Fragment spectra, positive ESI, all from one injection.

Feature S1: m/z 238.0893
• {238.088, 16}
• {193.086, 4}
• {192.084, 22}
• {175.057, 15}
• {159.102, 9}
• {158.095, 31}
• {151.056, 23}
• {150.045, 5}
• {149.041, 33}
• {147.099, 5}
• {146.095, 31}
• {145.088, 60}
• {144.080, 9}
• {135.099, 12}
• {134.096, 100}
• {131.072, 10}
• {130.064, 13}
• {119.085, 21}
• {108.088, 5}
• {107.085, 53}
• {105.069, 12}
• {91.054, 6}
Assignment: Ion C12H16NO2S+, likely [M+H]+ of C12H15NO2S; structure open. RT = 4.1 min.
Possible structures for C12H15NO2S [M+H]+ (probability): 2-(3,4-dimethylphenyl)-1,3-thiazolidine-4-carboxylic acid, Cc1ccc(C2NC(C(=O)O)CS2)cc1C (16%); 2-(3,5-dimethylphenyl)-1,3-thiazolidine-4-carboxylic acid, Cc1cc(C)cc(C2NC(C(=O)O)CS2)c1 (16%); none of these (68%)
Peaks: m/z 238.088 precursor; m/z 192.084 C11H14NS+ (CH2O2 lost); m/z 175.057 C11H11S+ (CH5NO2 lost); m/z 158.095 C11H12N+ (CH4O2S lost); m/z 151.056 C9H11S+ (C3H5NO2 lost); m/z 149.041 C9H9S+ (C3H7NO2 lost); m/z 146.095 C10H12N+ (C2H4O2S lost); m/z 144.080 C10H10N+ (C2H6O2S lost); m/z 134.096 C9H12N+ (C3H4O2S lost); m/z 130.064 C9H8N+ (C3H8O2S lost); m/z 119.085 C9H11+ (C3H5NO2S lost); m/z 107.085 C8H11+ (C4H5NO2S lost); m/z 105.069 C8H9+ (C4H7NO2S lost); m/z 91.054 C7H7+ (C5H9NO2S lost)

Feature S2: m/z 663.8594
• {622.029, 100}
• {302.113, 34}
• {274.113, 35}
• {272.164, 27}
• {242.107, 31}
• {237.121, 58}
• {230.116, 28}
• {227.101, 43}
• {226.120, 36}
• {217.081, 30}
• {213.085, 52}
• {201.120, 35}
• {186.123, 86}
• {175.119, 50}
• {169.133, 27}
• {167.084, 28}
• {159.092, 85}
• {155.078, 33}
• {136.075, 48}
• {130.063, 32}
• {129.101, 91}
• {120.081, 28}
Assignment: No confident match or formula. RT = 4.4 min

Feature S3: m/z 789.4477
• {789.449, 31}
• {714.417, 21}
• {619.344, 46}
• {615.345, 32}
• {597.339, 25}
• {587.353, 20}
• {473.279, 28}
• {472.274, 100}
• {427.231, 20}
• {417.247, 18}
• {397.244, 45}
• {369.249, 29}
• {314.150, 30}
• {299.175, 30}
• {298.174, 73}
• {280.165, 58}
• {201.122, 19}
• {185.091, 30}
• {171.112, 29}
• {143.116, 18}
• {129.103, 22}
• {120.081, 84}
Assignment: Ion C38H61N8O10+, likely [M+H]+ of C38H60N8O10; structure open. RT = 4.7 min.
Peaks: m/z 789.449 precursor; m/z 714.417 C36H56N7O8+ (C2H5NO2 lost); m/z 314.150 C17H20N3O3+; m/z 280.165 C14H22N3O3+; m/z 201.122 C9H17N2O3+; m/z 185.091 C8H13N2O3+; m/z 171.112 C8H15N2O2+; m/z 143.116 C7H15N2O+

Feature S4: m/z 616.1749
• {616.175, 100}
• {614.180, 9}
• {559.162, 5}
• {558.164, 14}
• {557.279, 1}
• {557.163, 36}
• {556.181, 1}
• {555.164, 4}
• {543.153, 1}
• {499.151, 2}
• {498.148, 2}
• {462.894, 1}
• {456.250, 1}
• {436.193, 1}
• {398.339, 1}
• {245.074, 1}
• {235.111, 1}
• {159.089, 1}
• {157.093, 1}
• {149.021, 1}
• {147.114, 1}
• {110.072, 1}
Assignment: Unassigned. RT = 7.2 min

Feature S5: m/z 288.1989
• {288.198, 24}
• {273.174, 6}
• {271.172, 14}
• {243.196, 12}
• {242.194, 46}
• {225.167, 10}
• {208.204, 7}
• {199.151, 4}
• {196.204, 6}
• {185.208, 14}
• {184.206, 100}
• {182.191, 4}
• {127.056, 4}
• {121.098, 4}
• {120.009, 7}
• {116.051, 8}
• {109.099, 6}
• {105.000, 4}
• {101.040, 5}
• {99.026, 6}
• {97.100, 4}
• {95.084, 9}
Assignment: Ion C15H30NO2S+, likely [M+H]+ of C15H29NO2S; structure open. RT = 7.6 min.
Possible structures for C15H29NO2S [M+H]+ (probability): 2-undecyl-1,3-thiazolidine-4-carboxylic Acid, CCCCCCCCCCCC1NC(C(=O)O)CS1 (50%); 2-undecan-2-yl-1,3-thiazolidine-4-carboxylic acid, CCCCCCCCCC(C)C1NC(C(=O)O)CS1 (5%); CCC=CCCCCCCCCNC(CS)C(=O)O (in silico) (3%); none of these (42%)
Peaks: m/z 288.198 precursor; m/z 271.172 C15H27O2S+ (NH3 lost); m/z 242.194 C14H28NS+ (CH2O2 lost); m/z 225.167 C14H25S+ (CH5NO2 lost); m/z 208.204 C14H26N+ (CH4O2S lost); m/z 199.151 C12H23S+ (C3H7NO2 lost); m/z 196.204 C13H26N+ (C2H4O2S lost); m/z 184.206 C12H26N+ (C3H4O2S lost); m/z 116.051 C5H10NS+ (C10H20O2 lost); m/z 101.040 C5H9S+ (C10H21NO2 lost); m/z 99.026 C5H7S+ (C10H23NO2 lost); m/z 95.084 C7H11+ (C8H19NO2S lost)

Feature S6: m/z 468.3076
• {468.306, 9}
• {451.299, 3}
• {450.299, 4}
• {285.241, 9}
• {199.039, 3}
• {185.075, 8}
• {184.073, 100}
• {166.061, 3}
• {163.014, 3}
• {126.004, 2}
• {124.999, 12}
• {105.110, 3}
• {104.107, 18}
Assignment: lysophosphatidylcholine; LPC 14:0; C22H46NO7P; [M+H]+. RT = 7.9 min.
Peaks: m/z 468.306 precursor; m/z 450.299 C22H45NO6P+ (H2O lost); m/z 285.241 C17H33O3+ (C5H14NO4P lost); m/z 184.073 C5H15NO4P+; m/z 124.999 C2H6O4P+; m/z 104.107 C5H14NO+

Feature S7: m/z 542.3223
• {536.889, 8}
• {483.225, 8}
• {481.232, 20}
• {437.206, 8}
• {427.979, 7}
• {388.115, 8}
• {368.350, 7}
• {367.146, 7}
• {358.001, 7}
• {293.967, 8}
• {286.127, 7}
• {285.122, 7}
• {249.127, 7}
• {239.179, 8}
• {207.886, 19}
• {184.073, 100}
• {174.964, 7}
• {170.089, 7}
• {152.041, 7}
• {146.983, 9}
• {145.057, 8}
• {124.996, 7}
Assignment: The ion is C28H49NO7P+. RT = 8.0 min.
Peaks: m/z 368.350 C23H46NO2+ (C5H3O5P lost); m/z 285.122 C14H22O4P+; m/z 249.127 C18H17O+; m/z 239.179 C18H23+; m/z 184.073 C5H15NO4P+; m/z 146.983 C4H4O4P+

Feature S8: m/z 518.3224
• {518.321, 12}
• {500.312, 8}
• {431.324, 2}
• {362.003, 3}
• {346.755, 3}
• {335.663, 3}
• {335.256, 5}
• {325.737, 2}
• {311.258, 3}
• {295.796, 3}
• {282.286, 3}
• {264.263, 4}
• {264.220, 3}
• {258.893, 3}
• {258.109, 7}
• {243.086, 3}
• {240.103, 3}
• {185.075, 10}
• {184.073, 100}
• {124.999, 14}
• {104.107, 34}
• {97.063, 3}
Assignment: Fragments are those of a lysophosphatidylcholine. Mass fits LPC 18:3, C26H48NO7P, as [M+H]+. Double-bond position and branching are not determined. RT = 8.1 min.
Peaks: m/z 518.321 precursor; m/z 500.312 C26H47NO6P+ (H2O lost); m/z 335.256 C21H35O3+ (C5H14NO4P lost); m/z 184.073 C5H15NO4P+; m/z 124.999 C2H6O4P+; m/z 104.107 C5H14NO+

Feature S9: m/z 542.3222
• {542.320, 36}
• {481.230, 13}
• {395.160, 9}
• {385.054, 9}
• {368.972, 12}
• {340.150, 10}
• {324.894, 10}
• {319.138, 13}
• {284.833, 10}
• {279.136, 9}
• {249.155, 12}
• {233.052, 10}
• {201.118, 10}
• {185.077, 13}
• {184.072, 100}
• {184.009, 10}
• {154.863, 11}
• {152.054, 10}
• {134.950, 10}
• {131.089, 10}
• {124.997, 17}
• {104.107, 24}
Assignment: Fragments are those of a lysophosphatidylcholine. Mass fits LPC 20:5, C28H48NO7P, as [M+H]+. The chain is known only by its carbons and double bonds. RT = 8.2 min.
Peaks: m/z 542.320 precursor; m/z 340.150 C13H27NO7P+; m/z 184.072 C5H15NO4P+; m/z 104.107 C5H14NO+

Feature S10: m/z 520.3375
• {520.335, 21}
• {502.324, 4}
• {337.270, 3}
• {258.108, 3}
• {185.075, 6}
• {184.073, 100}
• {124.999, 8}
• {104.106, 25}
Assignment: LPC 18:2, C26H50NO7P, [M+H]+; lysophosphatidylcholine by its class-specific fragments. The chain is known only by its carbons and double bonds. RT = 8.5 min.
Peaks: m/z 520.335 precursor; m/z 184.073 C5H15NO4P+; m/z 124.999 C2H6O4P+; m/z 104.106 C5H14NO+

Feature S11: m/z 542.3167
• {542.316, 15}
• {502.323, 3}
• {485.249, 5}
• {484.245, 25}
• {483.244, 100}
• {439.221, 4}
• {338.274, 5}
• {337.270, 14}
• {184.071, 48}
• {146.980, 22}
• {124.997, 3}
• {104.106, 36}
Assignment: Ion C26H50NNaO7P+, likely [M+Na]+ of C26H50NO7P; structure open. RT = 8.5 min.
Peaks: m/z 542.316 precursor; m/z 483.244 C23H41NaO7P+ (C3H9N lost); m/z 439.221 C21H37NaO6P+ (C5H13NO lost); m/z 146.980 C2H5NaO4P+; m/z 104.106 C5H14NO+

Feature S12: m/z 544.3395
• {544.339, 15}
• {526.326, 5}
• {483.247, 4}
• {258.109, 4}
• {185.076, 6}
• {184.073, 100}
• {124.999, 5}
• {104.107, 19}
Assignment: Lipid: LPC 20:4 (C28H50NO7P, [M+H]+). RT = 8.5 min.
Peaks: m/z 544.339 precursor; m/z 526.326 C28H49NO6P+ (H2O lost); m/z 184.073 C5H15NO4P+; m/z 124.999 C2H6O4P+; m/z 104.107 C5H14NO+

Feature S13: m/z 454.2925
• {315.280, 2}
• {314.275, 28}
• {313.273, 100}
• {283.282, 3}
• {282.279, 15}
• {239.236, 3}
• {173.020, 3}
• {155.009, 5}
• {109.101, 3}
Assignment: LPE 16:0, C21H44NO7P, [M+H]+; lysophosphatidylethanolamine by its class-specific fragments. Branching and the place of the chain on the backbone are not determined. RT = 8.6 min.
Peaks: m/z 313.273 C19H37O3+ (C2H8NO4P lost); m/z 282.279 C18H36NO+ (C3H9O6P lost); m/z 155.009 C3H8O5P+

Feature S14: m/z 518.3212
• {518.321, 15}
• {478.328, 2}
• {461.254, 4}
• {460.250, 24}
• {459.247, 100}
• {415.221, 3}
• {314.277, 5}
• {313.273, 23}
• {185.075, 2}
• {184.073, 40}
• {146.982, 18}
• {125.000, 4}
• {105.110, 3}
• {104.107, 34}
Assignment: The ion is C24H50NNaO7P+. RT = 8.6 min.
Peaks: m/z 518.321 precursor; m/z 459.247 C21H41NaO7P+ (C3H9N lost); m/z 313.273 C19H37O3+; m/z 146.982 C2H5NaO4P+; m/z 104.107 C5H14NO+

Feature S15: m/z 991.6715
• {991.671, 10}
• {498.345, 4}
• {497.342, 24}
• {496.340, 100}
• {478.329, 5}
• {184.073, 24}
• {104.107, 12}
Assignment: The ion is C48H101N2O14P2+. RT = 8.7 min.
Peaks: m/z 991.671 precursor; m/z 104.107 C5H14NO+

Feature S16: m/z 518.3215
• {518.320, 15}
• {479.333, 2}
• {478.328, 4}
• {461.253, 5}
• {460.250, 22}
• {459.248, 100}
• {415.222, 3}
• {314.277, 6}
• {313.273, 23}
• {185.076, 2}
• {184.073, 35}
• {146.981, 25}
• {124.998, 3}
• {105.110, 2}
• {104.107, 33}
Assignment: The ion is C24H50NNaO7P+. Class: Glycerophospholipids. RT = 8.7 min.
Peaks: m/z 518.320 precursor; m/z 459.248 C21H41NaO7P+ (C3H9N lost); m/z 313.273 C19H37O3+; m/z 146.981 C2H5NaO4P+; m/z 104.107 C5H14NO+

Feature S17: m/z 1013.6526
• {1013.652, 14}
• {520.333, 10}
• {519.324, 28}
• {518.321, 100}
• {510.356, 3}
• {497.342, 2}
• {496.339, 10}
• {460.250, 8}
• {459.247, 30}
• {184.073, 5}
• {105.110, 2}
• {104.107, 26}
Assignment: The ion is C48H100N2NaO14P2+. Class: Glycerophospholipids. RT = 8.7 min.
Peaks: m/z 1013.652 precursor; m/z 104.107 C5H14NO+

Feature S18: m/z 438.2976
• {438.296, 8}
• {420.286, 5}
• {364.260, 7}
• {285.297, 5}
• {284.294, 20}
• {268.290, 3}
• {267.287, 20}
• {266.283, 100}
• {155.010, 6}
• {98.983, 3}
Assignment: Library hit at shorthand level: LPE O-16:1 | C21H44NO6P | [M+H]+. RT = 8.8 min.
Peaks: m/z 438.296 precursor; m/z 420.286 C21H43NO5P+ (H2O lost); m/z 364.260 C18H39NO4P+ (C3H6O2 lost); m/z 284.294 C18H38NO+ (C3H7O5P lost); m/z 266.283 C18H36N+ (C3H9O6P lost); m/z 155.010 C3H8O5P+; m/z 98.983 H4O4P+

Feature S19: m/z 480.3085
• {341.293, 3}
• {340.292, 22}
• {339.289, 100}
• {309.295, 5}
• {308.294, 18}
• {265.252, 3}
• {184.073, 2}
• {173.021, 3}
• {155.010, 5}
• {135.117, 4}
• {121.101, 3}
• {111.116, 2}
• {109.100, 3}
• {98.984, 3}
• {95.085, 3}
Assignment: Fragments are those of a lysophosphatidylethanolamine. Mass fits LPE 18:1, C23H46NO7P, as [M+H]+. Double-bond position and branching are not determined. RT = 8.9 min.
Peaks: m/z 339.289 C21H39O3+ (C2H8NO4P lost); m/z 308.294 C20H38NO+ (C3H9O6P lost); m/z 155.010 C3H8O5P+

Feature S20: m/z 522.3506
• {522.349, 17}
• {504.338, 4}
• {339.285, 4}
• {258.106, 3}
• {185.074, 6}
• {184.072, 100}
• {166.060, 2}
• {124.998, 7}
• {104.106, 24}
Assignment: C26H52NO7P, seen as [M+H]+: LPC 18:1. The chain is known only by its carbons and double bonds. RT = 8.9 min.
Peaks: m/z 522.349 precursor; m/z 184.072 C5H15NO4P+; m/z 124.998 C2H6O4P+; m/z 104.106 C5H14NO+

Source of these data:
Species: Homo sapiens
Mass spectrometer: maXis
Method: aqueous extract, maXis
Material: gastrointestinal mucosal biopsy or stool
Project: Human dataset
MassIVE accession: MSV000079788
